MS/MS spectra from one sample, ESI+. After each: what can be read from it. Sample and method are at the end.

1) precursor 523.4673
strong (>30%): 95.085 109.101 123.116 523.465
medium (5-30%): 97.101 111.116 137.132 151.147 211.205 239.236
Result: The ion is C33H63O4+. Class: Glycerolipids. Confidence 0.96. Elutes at 70.7 min.
Peak assignments: 95.085: C7H11+; 97.101: C7H13+; 109.101: C8H13+; 111.116: C8H15+; 123.116: C9H15+; 137.132: C10H17+; 151.147: C11H19+; 211.205: C14H27O+; 239.236: C16H31O+; 523.465: precursor

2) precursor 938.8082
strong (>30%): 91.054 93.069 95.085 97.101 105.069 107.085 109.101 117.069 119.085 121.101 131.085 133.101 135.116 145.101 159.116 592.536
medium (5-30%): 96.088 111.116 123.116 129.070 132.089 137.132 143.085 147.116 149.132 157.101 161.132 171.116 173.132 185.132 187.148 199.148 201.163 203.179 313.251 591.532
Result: C60H108NO6+; most likely C60H104O6 as [M+NH4]+. No structure assigned. Confidence 0.97. Elutes at 70.9 min.
Peak assignments: 91.054: C7H7+; 93.069: C7H9+; 95.085: C7H11+; 97.101: C7H13+; 105.069: C8H9+; 107.085: C8H11+; 109.101: C8H13+; 111.116: C8H15+; 117.069: C9H9+; 119.085: C9H11+; 121.101: C9H13+; 123.116: C9H15+; 129.070: C10H9+; 131.085: C10H11+; 133.101: C10H13+; 135.116: C10H15+; 137.132: C10H17+; 143.085: C11H11+; 145.101: C11H13+; 147.116: C11H15+; 149.132: C11H17+; 157.101: C12H13+; 159.116: C12H15+; 161.132: C12H17+; 171.116: C13H15+; 173.132: C13H17+; 185.132: C14H17+; 187.148: C14H19+; 199.148: C15H19+; 201.163: C15H21+; 203.179: C15H23+; 313.251: C22H33O+; 591.532: C38H71O4+

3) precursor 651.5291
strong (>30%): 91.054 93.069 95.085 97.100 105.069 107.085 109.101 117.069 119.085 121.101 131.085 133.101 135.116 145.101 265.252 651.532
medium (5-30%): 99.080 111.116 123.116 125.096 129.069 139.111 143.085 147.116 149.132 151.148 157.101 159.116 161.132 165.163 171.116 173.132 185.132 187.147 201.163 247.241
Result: The ion is C43H71O4+. Confidence 0.97. Elutes at 71.5 min.
Peak assignments: 91.054: C7H7+; 93.069: C7H9+; 95.085: C7H11+; 97.100: C7H13+; 99.080: C6H11O+; 105.069: C8H9+; 107.085: C8H11+; 109.101: C8H13+; 111.116: C8H15+; 117.069: C9H9+; 119.085: C9H11+; 121.101: C9H13+; 123.116: C9H15+; 125.096: C8H13O+; 129.069: C10H9+; 131.085: C10H11+; 133.101: C10H13+; 135.116: C10H15+; 139.111: C9H15O+; 143.085: C11H11+; 145.101: C11H13+; 147.116: C11H15+; 149.132: C11H17+; 151.148: C11H19+; 157.101: C12H13+; 159.116: C12H15+; 161.132: C12H17+; 165.163: C12H21+; 171.116: C13H15+; 173.132: C13H17+; 185.132: C14H17+; 187.147: C14H19+; 201.163: C15H21+; 247.241: C18H31+; 265.252: C18H33O+; 651.532: precursor

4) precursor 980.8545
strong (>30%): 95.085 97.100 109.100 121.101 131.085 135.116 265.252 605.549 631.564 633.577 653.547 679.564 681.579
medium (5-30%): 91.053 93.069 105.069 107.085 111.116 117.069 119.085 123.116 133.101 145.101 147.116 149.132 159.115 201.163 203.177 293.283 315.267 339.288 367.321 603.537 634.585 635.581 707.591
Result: The ion is C63H114NO6+. Confidence 0.98. Elutes at 71.8 min.
Peak assignments: 91.053: C7H7+; 93.069: C7H9+; 95.085: C7H11+; 97.100: C7H13+; 105.069: C8H9+; 107.085: C8H11+; 109.100: C8H13+; 111.116: C8H15+; 117.069: C9H9+; 119.085: C9H11+; 121.101: C9H13+; 123.116: C9H15+; 131.085: C10H11+; 133.101: C10H13+; 135.116: C10H15+; 145.101: C11H13+; 147.116: C11H15+; 149.132: C11H17+; 159.115: C12H15+; 201.163: C15H21+; 265.252: C18H33O+; 293.283: C20H37O+; 315.267: C22H35O+; 339.288: C21H39O3+; 367.321: C26H41N+•; 603.537: C42H69NO+•; 605.549: C39H73O4+; 631.564: C41H75O4+; 633.577: C41H77O4+; 653.547: C43H73O4+; 679.564: C45H75O4+; 681.579: C45H77O4+

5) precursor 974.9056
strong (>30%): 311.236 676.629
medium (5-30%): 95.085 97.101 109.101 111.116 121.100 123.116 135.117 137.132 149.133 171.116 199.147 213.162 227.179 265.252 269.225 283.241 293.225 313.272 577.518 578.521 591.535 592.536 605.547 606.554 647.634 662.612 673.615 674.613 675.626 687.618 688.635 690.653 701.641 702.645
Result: C62H120NO6+; most likely C62H116O6 as [M+NH4]+. No structure assigned. Confidence 0.96. Elutes at 73.4 min.
Peak assignments: 95.085: C7H11+; 97.101: C7H13+; 109.101: C8H13+; 111.116: C8H15+; 121.100: C9H13+; 123.116: C9H15+; 135.117: C10H15+; 137.132: C10H17+; 149.133: C11H17+; 171.116: C13H15+; 199.147: C15H19+; 213.162: C16H21+; 227.179: C17H23+; 265.252: C18H33O+; 269.225: C20H29+; 283.241: C21H31+; 293.225: C22H29+; 311.236: C22H31O+; 313.272: C19H37O3+; 577.518: C37H69O4+; 591.535: C38H71O4+; 605.547: C39H73O4+; 647.634: C43H83O3+; 675.626: C44H83O4+; 701.641: C46H85O4+

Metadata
Source: Homo sapiens
Mass spectrometer: LTQ Orbitrap Velos
Study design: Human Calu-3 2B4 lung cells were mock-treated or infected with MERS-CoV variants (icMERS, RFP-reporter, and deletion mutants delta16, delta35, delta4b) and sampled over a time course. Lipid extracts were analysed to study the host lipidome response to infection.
Treatment: icMERS-CoV infection
Time: 24 hours
Method: lipidomics, positive mode
Material: Calu-3 2B4 cells
Title: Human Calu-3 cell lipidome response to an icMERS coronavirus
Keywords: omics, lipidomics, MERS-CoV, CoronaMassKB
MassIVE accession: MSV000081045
